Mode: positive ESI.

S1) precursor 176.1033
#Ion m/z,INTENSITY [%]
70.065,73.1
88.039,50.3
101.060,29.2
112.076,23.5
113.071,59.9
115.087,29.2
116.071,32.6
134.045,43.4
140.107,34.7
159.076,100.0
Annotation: Composition C6H14N3O3+; not identified further. Likely class: Carboxylic acids and derivatives. Estimated probability 1.00. tR 0.3 min.
Peak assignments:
- 159.076: C6H11N2O3+ (loss of NH3)
- 116.071: C5H10NO2+ (loss of CH4N2O)
- 115.087: C5H11N2O+ (loss of CH3NO2)
- 113.071: C5H9N2O+ (loss of CH5NO2)
- 101.060: C5H9O2+ (loss of CH5N3O)
- 88.039: C3H6NO2+ (loss of C3H8N2O)
- 70.065: C4H8N+ (loss of C2H6N2O3)

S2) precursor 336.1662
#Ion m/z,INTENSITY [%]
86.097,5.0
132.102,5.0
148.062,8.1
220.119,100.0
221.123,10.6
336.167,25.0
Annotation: Ion C15H22N5O4+, likely [M+H]+ of C15H21N5O4; structure open. Likely class: Purine nucleosides. Estimated probability 0.92. tR 0.4 min.
Peak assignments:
- 336.167: C15H22N5O4+ precursor
- 220.119: C10H14N5O+ (loss of C5H8O3)
- 148.062: C6H6N5+ (loss of C9H16O4)
- 132.102: C6H14NO2+
- 86.097: C5H12N+

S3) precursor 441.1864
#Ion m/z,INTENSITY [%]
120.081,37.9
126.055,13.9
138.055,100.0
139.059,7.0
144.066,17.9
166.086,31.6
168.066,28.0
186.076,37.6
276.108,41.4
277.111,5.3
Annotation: Ion C20H29N2O9+, likely [M+H]+ of C20H28N2O9; structure open. Estimated probability 1.00. tR 0.5 min.
Peak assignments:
- 276.108: C11H18NO7+ (loss of C9H11NO2)
- 186.076: C8H12NO4+
- 168.066: C8H10NO3+
- 166.086: C9H12NO2+
- 144.066: C6H10NO3+
- 138.055: C7H8NO2+
- 126.055: C6H8NO2+
- 120.081: C8H10N+

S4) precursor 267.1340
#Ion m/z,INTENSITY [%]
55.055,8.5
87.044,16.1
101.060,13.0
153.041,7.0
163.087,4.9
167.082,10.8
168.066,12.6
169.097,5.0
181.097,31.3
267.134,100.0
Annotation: Ion C13H19N2O4+, likely [M+H]+ of C13H18N2O4; structure open. Estimated probability 0.81. tR 0.6 min.
Peak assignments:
- 267.134: C13H19N2O4+ precursor
- 181.097: C9H13N2O2+ (loss of C4H6O2)
- 169.097: C8H13N2O2+ (loss of C5H6O2)
- 168.066: C8H10NO3+ (loss of C5H9NO)
- 167.082: C8H11N2O2+ (loss of C5H8O2)
- 163.087: C9H11N2O+ (loss of C4H8O3)
- 101.060: C5H9O2+ (loss of C8H10N2O2)
- 87.044: C4H7O2+ (loss of C9H12N2O2)
- 55.055: C4H7+

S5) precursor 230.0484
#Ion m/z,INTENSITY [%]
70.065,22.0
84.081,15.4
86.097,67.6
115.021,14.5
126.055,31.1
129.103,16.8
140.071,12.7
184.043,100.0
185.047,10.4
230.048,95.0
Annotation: Composition C9H12NO4S+; not identified further. Likely class: Carboxylic acids and derivatives. Estimated probability 0.99. tR 0.6 min.
Peak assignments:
- 230.048: C9H12NO4S+ precursor
- 184.043: C8H10NO2S+ (loss of CH2O2)
- 140.071: C7H10NO2+ (loss of C2H2O2S)
- 126.055: C6H8NO2+ (loss of C3H4O2S)
- 115.021: C5H7OS+ (loss of C4H5NO3)
- 84.081: C5H10N+ (loss of C4H2O4S)
- 70.065: C4H8N+ (loss of C5H4O4S)

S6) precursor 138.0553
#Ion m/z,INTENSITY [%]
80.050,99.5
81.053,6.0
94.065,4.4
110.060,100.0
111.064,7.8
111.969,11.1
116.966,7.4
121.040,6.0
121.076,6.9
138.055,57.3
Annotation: Composition C7H8NO2+; not identified further. Estimated probability 0.94. tR 0.6 min.
Peak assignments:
- 138.055: C7H8NO2+ precursor
- 110.060: C6H8NO+ (loss of CO)
- 94.065: C6H8N+ (loss of CO2)
- 80.050: C5H6N+ (loss of C2H2O2)

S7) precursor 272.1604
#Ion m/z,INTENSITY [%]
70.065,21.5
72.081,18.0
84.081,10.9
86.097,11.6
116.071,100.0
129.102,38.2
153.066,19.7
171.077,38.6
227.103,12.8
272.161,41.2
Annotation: Composition C12H22N3O4+; not identified further. Likely class: Carboxylic acids and derivatives. Estimated probability 1.00. tR 0.7 min.
Peak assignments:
- 272.161: C12H22N3O4+ precursor
- 227.103: C10H15N2O4+ (loss of C2H7N)
- 171.077: C7H11N2O3+ (loss of C5H11NO)
- 153.066: C7H9N2O2+ (loss of C5H13NO2)
- 129.102: C6H13N2O+ (loss of C6H9NO3)
- 116.071: C5H10NO2+ (loss of C7H12N2O2)
- 86.097: C5H12N+ (loss of C7H10N2O4)
- 84.081: C5H10N+ (loss of C7H12N2O4)
- 72.081: C4H10N+
- 70.065: C4H8N+

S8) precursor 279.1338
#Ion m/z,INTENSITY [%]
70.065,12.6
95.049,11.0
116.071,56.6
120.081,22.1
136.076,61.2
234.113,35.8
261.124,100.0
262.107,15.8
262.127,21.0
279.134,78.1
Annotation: Ion C14H19N2O4+, likely [M+H]+ of C14H18N2O4; structure open. Likely class: Carboxylic acids and derivatives. Estimated probability 0.96. tR 0.7 min.
Peak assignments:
- 279.134: C14H19N2O4+ precursor
- 262.107: C14H16NO4+ (loss of NH3)
- 261.124: C14H17N2O3+ (loss of H2O)
- 234.113: C13H16NO3+ (loss of CH3NO)
- 136.076: C8H10NO+ (loss of C6H9NO3)
- 120.081: C8H10N+ (loss of C6H9NO4)
- 116.071: C5H10NO2+ (loss of C9H9NO2)
- 95.049: C6H7O+ (loss of C8H12N2O3)
- 70.065: C4H8N+
Possible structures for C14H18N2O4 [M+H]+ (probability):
- 30% tyrosyl-proline, NC(Cc1ccc(O)cc1)C(=O)N1CCCC1C(=O)O
- 70% other

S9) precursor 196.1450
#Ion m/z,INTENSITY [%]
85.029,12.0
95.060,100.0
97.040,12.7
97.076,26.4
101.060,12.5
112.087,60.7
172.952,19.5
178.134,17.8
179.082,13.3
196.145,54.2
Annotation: Ion C10H18N3O+, likely [M+H]+ of C10H17N3O; structure open. Likely class: Fatty Acyls. Estimated probability 0.95. tR 0.7 min.
Peak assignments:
- 196.145: C10H18N3O+ precursor
- 178.134: C10H16N3+ (loss of H2O)
- 112.087: C5H10N3+ (loss of C5H8O)
- 97.076: C5H9N2+ (loss of C5H9NO)
- 97.040: C4H5N2O+ (loss of C6H13N)
- 95.060: C5H7N2+ (loss of C5H11NO)

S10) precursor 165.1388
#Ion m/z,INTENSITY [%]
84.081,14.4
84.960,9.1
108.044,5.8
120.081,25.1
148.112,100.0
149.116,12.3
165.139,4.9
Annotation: Composition C10H17N2+; not identified further. Estimated probability 0.99. tR 0.7 min.
Peak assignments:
- 165.139: C10H17N2+ precursor
- 148.112: C10H14N+ (loss of NH3)
- 120.081: C8H10N+ (loss of C2H7N)
- 84.081: C5H10N+ (loss of C5H7N)
Possible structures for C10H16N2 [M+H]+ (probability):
- 14% 2-(1-methylpyrrol-2-yl)piperidine, Cn1cccc1C1CCCCN1
- 86% other

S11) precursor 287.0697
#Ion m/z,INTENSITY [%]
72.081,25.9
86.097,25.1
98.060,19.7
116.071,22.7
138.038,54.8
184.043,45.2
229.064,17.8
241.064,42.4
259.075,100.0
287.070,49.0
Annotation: Ion C11H15N2O5S+, likely [M+H]+ of C11H14N2O5S; structure open. Estimated probability 0.74. tR 0.7 min.
Peak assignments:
- 287.070: C11H15N2O5S+ precursor
- 259.075: C10H15N2O4S+ (loss of CO)
- 241.064: C10H13N2O3S+ (loss of CH2O2)
- 229.064: C9H13N2O3S+ (loss of C2H2O2)
- 184.043: C8H10NO2S+ (loss of C3H5NO3)
- 138.038: C7H8NS+ (loss of C4H7NO5)
- 116.071: C5H10NO2+ (loss of C6H5NO3S)
- 98.060: C5H8NO+ (loss of C6H7NO4S)
- 86.097: C5H12N+
- 72.081: C4H10N+

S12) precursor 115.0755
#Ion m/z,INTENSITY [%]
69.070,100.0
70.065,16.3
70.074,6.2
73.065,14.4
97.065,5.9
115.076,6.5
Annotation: Neutral formula C6H10O2 ([M+H]+); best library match Gamma-Caprolactone, SMILES CCC1CCC(=O)O1. Belongs to Lactones. tR 0.8 min.
Peak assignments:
- 115.076: C6H11O2+ precursor
- 97.065: C6H9O+ (loss of H2O)
- 73.065: C4H9O+ (loss of C2H2O)
- 69.070: C5H9+ (loss of CH2O2)

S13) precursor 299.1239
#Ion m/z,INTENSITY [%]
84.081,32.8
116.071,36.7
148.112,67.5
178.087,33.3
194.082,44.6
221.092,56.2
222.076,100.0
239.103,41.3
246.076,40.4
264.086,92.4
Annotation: Best ion formula, uncertain: C13H19N2O6+. Estimated probability 0.74. tR 0.9 min.
Peak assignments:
- 264.086: C13H14NO5+ (loss of H2O + NH3)
- 246.076: C13H12NO4+ (loss of 2 H2O + NH3)
- 239.103: C11H15N2O4+ (loss of C2H4O2)
- 222.076: C11H12NO4+ (loss of C2H7NO2)
- 221.092: C11H13N2O3+ (loss of C2H6O3)
- 194.082: C10H12NO3+ (loss of C3H7NO3)
- 178.087: C10H12NO2+ (loss of C3H7NO4)
- 148.112: C10H14N+ (loss of C3H5NO6)
- 116.071: C5H10NO2+ (loss of C8H9NO4)
- 84.081: C5H10N+
Possible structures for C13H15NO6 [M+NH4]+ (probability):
- 16% O=C(O)CCc1cc(O)c2n(c1=O)C(C(=O)O)CCC2
- 84% other

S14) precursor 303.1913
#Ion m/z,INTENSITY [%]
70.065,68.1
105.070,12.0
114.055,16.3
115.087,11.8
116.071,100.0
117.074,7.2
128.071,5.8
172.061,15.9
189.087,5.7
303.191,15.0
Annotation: Best ion formula, uncertain: C14H27N2O5+. Likely class: Carboxylic acids and derivatives. Estimated probability 0.65. tR 1.1 min.
Peak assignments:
- 303.191: C14H27N2O5+ precursor
- 189.087: C7H13N2O4+ (loss of C7H14O)
- 172.061: C7H10NO4+ (loss of C7H17NO)
- 128.071: C6H10NO2+ (loss of C8H17NO3)
- 116.071: C5H10NO2+ (loss of C9H17NO3)
- 115.087: C5H11N2O+ (loss of C9H16O4)
- 114.055: C5H8NO2+ (loss of C9H19NO3)
- 105.070: C8H9+ (loss of C6H18N2O5)
- 70.065: C4H8N+
Possible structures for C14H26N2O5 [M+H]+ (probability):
- 40% 9-[[(1S)-4-amino-1-carboxybutyl]amino]-9-oxononanoic acid, NCCCC(NC(=O)CCCCCCCC(=O)O)C(=O)O
- 60% other

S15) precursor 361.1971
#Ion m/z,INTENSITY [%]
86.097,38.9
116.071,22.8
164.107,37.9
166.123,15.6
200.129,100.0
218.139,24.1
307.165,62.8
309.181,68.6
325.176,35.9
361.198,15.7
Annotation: Ion C16H29N2O7+, likely [M+H]+ of C16H28N2O7; structure open. Estimated probability 0.80. tR 1.3 min.
Peak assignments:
- 361.198: C16H29N2O7+ precursor
- 325.176: C16H25N2O5+ (loss of 2 H2O)
- 307.165: C16H23N2O4+ (loss of 3 H2O)
- 218.139: C10H20NO4+ (loss of C6H9NO3)
- 200.129: C10H18NO3+ (loss of C6H11NO4)
- 166.123: C10H16NO+ (loss of C6H13NO6)
- 164.107: C10H14NO+ (loss of C6H15NO6)
- 116.071: C5H10NO2+
- 86.097: C5H12N+

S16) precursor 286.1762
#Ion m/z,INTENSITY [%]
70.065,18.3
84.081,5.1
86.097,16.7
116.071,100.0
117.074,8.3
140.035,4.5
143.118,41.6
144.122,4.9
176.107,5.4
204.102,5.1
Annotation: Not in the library, but it fragments like Valylproline (CC(C)C(N)C(=O)N1CCCC1C(=O)O) offset by +71.0371 = +C3H5NO. Ion C13H24N3O4+, neutral C13H23N3O4. The link is tentative. tR 1.6 min.
Peak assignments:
- 143.118: C7H15N2O+ (loss of C6H9NO3)
- 116.071: C5H10NO2+ (loss of C8H14N2O2)
- 86.097: C5H12N+
- 84.081: C5H10N+
- 70.065: C4H8N+

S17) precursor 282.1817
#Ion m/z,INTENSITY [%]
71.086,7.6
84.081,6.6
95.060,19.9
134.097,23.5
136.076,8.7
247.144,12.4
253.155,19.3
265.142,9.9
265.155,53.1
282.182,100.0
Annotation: Best ion formula, uncertain: C14H24N3O3+. Estimated probability 0.61. tR 1.6 min.
Peak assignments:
- 282.182: C14H24N3O3+ precursor
- 265.155: C14H21N2O3+ (loss of NH3)
- 253.155: C13H21N2O3+ (loss of CH3N)
- 247.144: C14H19N2O2+ (loss of H2O + NH3)
- 136.076: C8H10NO+ (loss of C6H14N2O2)
- 134.097: C9H12N+ (loss of C5H12N2O3)
- 95.060: C5H7N2+ (loss of C9H17NO3)
- 84.081: C5H10N+ (loss of C9H14N2O3)
- 71.086: C5H11+

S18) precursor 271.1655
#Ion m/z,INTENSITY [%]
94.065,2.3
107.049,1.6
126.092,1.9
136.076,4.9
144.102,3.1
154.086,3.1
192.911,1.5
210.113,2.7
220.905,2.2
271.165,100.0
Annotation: Best ion formula, uncertain: C13H23N2O4+. Estimated probability 0.65. tR 1.8 min.
Peak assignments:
- 271.165: C13H23N2O4+ precursor
- 210.113: C11H16NO3+ (loss of C2H7NO)
- 154.086: C8H12NO2+ (loss of C5H11NO2)
- 144.102: C7H14NO2+ (loss of C6H9NO2)
- 136.076: C8H10NO+ (loss of C5H13NO3)
- 126.092: C7H12NO+ (loss of C6H11NO3)
- 107.049: C7H7O+ (loss of C6H16N2O3)
- 94.065: C6H8N+ (loss of C7H15NO4)

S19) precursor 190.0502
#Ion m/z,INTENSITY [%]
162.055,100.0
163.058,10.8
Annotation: Ion C10H8NO3+, likely [M+H]+ of C10H7NO3; structure open. Estimated probability 0.86. tR 2.0 min.
Peak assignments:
- 162.055: C9H8NO2+ (loss of CO)
Possible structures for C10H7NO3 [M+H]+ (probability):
- 43% Kynurenic acid, O=C(O)c1cc(=O)c2ccccc2[nH]1
- 57% other

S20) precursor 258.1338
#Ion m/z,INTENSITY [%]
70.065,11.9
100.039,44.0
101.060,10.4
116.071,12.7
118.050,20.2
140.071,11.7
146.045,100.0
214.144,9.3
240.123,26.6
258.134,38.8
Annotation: Composition C12H20NO5+; not identified further. Estimated probability 1.00. tR 2.0 min.
Peak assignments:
- 258.134: C12H20NO5+ precursor
- 240.123: C12H18NO4+ (loss of H2O)
- 214.144: C11H20NO3+ (loss of CO2)
- 146.045: C5H8NO4+ (loss of C7H12O)
- 140.071: C7H10NO2+ (loss of C5H10O3)
- 118.050: C4H8NO3+ (loss of C8H12O2)
- 116.071: C5H10NO2+ (loss of C7H10O3)
- 101.060: C5H9O2+ (loss of C7H11NO3)
- 100.039: C4H6NO2+ (loss of C8H14O3)
- 70.065: C4H8N+ (loss of C8H12O5)

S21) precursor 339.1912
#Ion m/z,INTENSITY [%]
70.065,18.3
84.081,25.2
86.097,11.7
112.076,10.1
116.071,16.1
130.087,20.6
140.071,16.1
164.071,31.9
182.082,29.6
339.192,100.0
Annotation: Best ion formula, uncertain: C17H27N2O5+. Estimated probability 0.83. tR 2.0 min.
Peak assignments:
- 339.192: C17H27N2O5+ precursor
- 182.082: C9H12NO3+ (loss of C8H15NO2)
- 164.071: C9H10NO2+ (loss of C8H17NO3)
- 140.071: C7H10NO2+ (loss of C10H17NO3)
- 130.087: C6H12NO2+
- 116.071: C5H10NO2+
- 112.076: C6H10NO+
- 86.097: C5H12N+
- 84.081: C5H10N+
- 70.065: C4H8N+

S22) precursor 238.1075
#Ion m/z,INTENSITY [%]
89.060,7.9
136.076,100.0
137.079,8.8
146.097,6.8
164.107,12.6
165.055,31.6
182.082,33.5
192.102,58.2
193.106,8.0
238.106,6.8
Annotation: [M+H]+ of C12H15NO4; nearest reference c1cc(CC(NC(=O)CC)C(=O)O)ccc1O, or a close isomer. tR 2.1 min.
Peak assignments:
- 238.106: C12H16NO4+ precursor
- 192.102: C11H14NO2+ (loss of CH2O2)
- 182.082: C9H12NO3+ (loss of C3H4O)
- 165.055: C9H9O3+ (loss of C3H7NO)
- 136.076: C8H10NO+ (loss of C4H6O3)
- 89.060: C4H9O2+ (loss of C8H7NO2)

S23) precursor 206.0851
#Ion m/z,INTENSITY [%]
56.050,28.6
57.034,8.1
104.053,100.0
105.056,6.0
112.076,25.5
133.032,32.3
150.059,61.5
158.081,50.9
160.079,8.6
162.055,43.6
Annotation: Level 3: C8H15NO3S | [M+H]+ | CCC(=O)NC(CCSC)C(=O)O or isomer. tR 2.1 min.
Peak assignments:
- 160.079: C7H14NOS+ (loss of CH2O2)
- 158.081: C7H12NO3+ (loss of CH4S)
- 150.059: C5H12NO2S+ (loss of C3H4O)
- 133.032: C5H9O2S+ (loss of C3H7NO)
- 112.076: C6H10NO+ (loss of C2H6O2S)
- 104.053: C4H10NS+ (loss of C4H6O3)
- 57.034: C3H5O+ (loss of C5H11NO2S)
- 56.050: C3H6N+ (loss of C5H10O3S)

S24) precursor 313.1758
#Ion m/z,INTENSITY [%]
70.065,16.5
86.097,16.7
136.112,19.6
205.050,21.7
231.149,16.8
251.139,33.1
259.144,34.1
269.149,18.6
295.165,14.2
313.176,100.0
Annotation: Best ion formula, uncertain: C15H25N2O5+. Estimated probability 0.59. tR 2.1 min.
Peak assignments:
- 313.176: C15H25N2O5+ precursor
- 295.165: C15H23N2O4+ (loss of H2O)
- 269.149: C13H21N2O4+ (loss of C2H4O)
- 259.144: C15H19N2O2+ (loss of 3 H2O)
- 251.139: C13H19N2O3+ (loss of C2H6O2)
- 231.149: C14H19N2O+ (loss of CH6O4)
- 136.112: C9H14N+ (loss of C6H11NO5)
- 86.097: C5H12N+
- 70.065: C4H8N+

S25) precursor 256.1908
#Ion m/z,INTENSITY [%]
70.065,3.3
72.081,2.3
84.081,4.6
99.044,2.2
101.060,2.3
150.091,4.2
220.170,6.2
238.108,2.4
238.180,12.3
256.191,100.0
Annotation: Ion C14H26NO3+, likely [M+H]+ of C14H25NO3; structure open. Estimated probability 0.84. tR 2.1 min.
Peak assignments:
- 256.191: C14H26NO3+ precursor
- 238.180: C14H24NO2+ (loss of H2O)
- 220.170: C14H22NO+ (loss of 2 H2O)
- 101.060: C5H9O2+ (loss of C9H17NO)
- 99.044: C5H7O2+ (loss of C9H19NO)
- 84.081: C5H10N+ (loss of C9H16O3)
- 72.081: C4H10N+ (loss of C10H16O3)
- 70.065: C4H8N+ (loss of C10H18O3)

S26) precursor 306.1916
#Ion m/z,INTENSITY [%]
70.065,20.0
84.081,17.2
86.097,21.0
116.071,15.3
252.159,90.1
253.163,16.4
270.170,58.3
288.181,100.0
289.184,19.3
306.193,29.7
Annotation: Ion C14H28NO6+, likely [M+H]+ of C14H27NO6; structure open. Estimated probability 0.95. tR 2.2 min.
Peak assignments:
- 306.193: C14H28NO6+ precursor
- 288.181: C14H26NO5+ (loss of H2O)
- 270.170: C14H24NO4+ (loss of 2 H2O)
- 252.159: C14H22NO3+ (loss of 3 H2O)
- 116.071: C5H10NO2+ (loss of C9H18O4)
- 86.097: C5H12N+
- 84.081: C5H10N+
- 70.065: C4H8N+

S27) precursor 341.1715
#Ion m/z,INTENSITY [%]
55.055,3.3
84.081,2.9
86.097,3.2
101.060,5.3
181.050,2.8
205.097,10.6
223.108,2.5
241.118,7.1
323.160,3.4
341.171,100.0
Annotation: Ion C16H25N2O6+, likely [M+H]+ of C16H24N2O6; structure open. Estimated probability 0.75. tR 2.2 min.
Peak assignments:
- 341.171: C16H25N2O6+ precursor
- 323.160: C16H23N2O5+ (loss of H2O)
- 241.118: C11H17N2O4+ (loss of C5H8O2)
- 223.108: C11H15N2O3+ (loss of C5H10O3)
- 205.097: C11H13N2O2+ (loss of C5H12O4)
- 181.050: C9H9O4+ (loss of C7H16N2O2)
- 101.060: C5H9O2+
- 86.097: C5H12N+
- 84.081: C5H10N+
- 55.055: C4H7+

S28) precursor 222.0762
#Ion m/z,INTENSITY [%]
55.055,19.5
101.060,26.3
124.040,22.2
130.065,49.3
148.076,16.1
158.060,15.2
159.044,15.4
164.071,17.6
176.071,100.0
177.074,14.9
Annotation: Composition C11H12NO4+; not identified further. Estimated probability 1.00. tR 2.3 min.
Peak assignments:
- 176.071: C10H10NO2+ (loss of CH2O2)
- 164.071: C9H10NO2+ (loss of C2H2O2)
- 159.044: C10H7O2+ (loss of CH5NO2)
- 158.060: C10H8NO+ (loss of CH2O2 + H2O)
- 148.076: C9H10NO+ (loss of C2H2O3)
- 130.065: C9H8N+ (loss of C2H4O4)
- 124.040: C6H6NO2+ (loss of C5H6O2)
- 101.060: C5H9O2+ (loss of C6H3NO2)
- 55.055: C4H7+ (loss of C7H5NO4)

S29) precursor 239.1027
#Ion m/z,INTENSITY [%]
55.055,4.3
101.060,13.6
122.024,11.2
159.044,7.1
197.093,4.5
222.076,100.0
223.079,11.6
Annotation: Composition C11H15N2O4+; not identified further. Estimated probability 0.97. tR 2.3 min.
Peak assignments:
- 222.076: C11H12NO4+ (loss of NH3)
- 197.093: C9H13N2O3+ (loss of C2H2O)
- 159.044: C10H7O2+ (loss of CH8N2O2)
- 122.024: C6H4NO2+ (loss of C5H11NO2)
- 101.060: C5H9O2+ (loss of C6H6N2O2)
- 55.055: C4H7+ (loss of C7H8N2O4)

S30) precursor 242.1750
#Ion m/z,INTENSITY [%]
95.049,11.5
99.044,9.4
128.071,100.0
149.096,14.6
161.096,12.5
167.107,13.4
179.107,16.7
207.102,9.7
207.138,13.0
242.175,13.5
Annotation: Composition C13H24NO3+; not identified further. Estimated probability 0.93. tR 2.6 min.
Peak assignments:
- 242.175: C13H24NO3+ precursor
- 207.138: C13H19O2+ (loss of H2O + NH3)
- 179.107: C11H15O2+ (loss of C2H9NO)
- 167.107: C10H15O2+ (loss of C3H9NO)
- 161.096: C11H13O+ (loss of C2H11NO2)
- 149.096: C10H13O+ (loss of C3H11NO2)
- 128.071: C6H10NO2+ (loss of C7H14O)
- 99.044: C5H7O2+ (loss of C8H17NO)
- 95.049: C6H7O+ (loss of C7H17NO2)
